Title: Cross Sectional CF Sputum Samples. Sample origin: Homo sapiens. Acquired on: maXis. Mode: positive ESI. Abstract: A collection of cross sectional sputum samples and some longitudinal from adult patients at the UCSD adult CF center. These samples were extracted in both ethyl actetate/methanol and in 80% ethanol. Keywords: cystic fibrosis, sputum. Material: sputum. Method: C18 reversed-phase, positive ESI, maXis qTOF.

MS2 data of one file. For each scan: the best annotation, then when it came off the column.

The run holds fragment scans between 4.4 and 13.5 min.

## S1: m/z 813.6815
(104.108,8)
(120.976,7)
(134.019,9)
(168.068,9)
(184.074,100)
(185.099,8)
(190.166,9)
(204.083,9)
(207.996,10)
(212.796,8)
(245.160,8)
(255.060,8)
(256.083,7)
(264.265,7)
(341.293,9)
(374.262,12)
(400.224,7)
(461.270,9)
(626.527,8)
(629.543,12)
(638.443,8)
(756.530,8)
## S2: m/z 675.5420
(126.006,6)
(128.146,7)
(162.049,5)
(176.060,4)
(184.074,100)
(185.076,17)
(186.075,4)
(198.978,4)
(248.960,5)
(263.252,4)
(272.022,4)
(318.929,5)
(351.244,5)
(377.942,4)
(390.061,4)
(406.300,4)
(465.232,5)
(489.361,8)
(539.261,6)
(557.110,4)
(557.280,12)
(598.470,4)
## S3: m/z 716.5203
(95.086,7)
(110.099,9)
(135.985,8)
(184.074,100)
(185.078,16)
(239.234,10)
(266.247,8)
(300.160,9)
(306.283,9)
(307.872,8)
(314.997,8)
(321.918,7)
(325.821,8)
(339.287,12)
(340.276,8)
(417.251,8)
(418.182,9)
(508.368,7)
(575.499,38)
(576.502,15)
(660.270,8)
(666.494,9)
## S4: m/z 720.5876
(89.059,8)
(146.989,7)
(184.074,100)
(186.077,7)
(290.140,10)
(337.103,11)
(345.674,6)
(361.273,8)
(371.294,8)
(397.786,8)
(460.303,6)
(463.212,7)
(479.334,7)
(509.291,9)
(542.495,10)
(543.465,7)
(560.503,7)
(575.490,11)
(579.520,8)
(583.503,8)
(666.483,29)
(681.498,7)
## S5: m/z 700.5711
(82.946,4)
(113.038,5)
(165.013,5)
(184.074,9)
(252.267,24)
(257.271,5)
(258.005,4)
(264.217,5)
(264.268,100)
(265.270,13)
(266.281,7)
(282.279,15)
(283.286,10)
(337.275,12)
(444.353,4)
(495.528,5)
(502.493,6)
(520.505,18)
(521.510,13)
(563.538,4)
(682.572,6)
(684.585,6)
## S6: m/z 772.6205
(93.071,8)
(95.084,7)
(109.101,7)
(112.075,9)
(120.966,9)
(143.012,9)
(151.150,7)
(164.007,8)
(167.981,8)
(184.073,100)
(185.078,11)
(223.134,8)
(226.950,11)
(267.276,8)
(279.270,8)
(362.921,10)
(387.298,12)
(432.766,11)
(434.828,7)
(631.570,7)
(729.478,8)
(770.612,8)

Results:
S1 (813.6815): sphingomyelin; SM 42:2;O2; C47H93N2O6P; [M+H]+. Only the total of carbons and double bonds is known. RT = 8.0 min.
Peak formulas, by exact mass: 626.527 C37H73NO4P+; 400.224 C20H35NO5P+; 341.293 C23H37N2+
S2 (675.5420): [M+H]+ of SM 32:1;O2, C37H75N2O6P (rule-based lipid annotation). RT = 7.8 min
S3 (716.5203): The ion is C39H75NO8P+. RT = 8.7 min.
Peak formulas, by exact mass: 575.499 C37H67O4+; 300.160 C18H22NO3+; 266.247 C17H32NO+; 95.086 C7H11+
S4 (720.5876): Lipid: PC O-32:0 (C40H82NO7P, [M+H]+). RT = 8.3 min.
Peak formulas, by exact mass: 371.294 C25H39O2+; 361.273 C23H37O3+
S5 (700.5711): hexosylceramide; HexCer 18:1;O2/16:0; C40H77NO8; [M+H]+. Double-bond positions are not determined. RT = 10.9 min.
Peak formulas, by exact mass: 563.538 C37H71O3+; 521.510 C38H65+; 337.275 C21H37O3+; 282.279 C18H36NO+; 264.268 C18H34N+; 264.217 C13H30NO4+; 252.267 C17H34N+; 113.038 C9H5+
S6 (772.6205): Lipid: PC O-36:2 (C44H86NO7P, [M+H]+). Only the total of carbons and double bonds is known. RT = 13.3 min.
Peak formulas, by exact mass: 279.270 C19H35O+; 112.075 C6H10NO+; 109.101 C8H13+
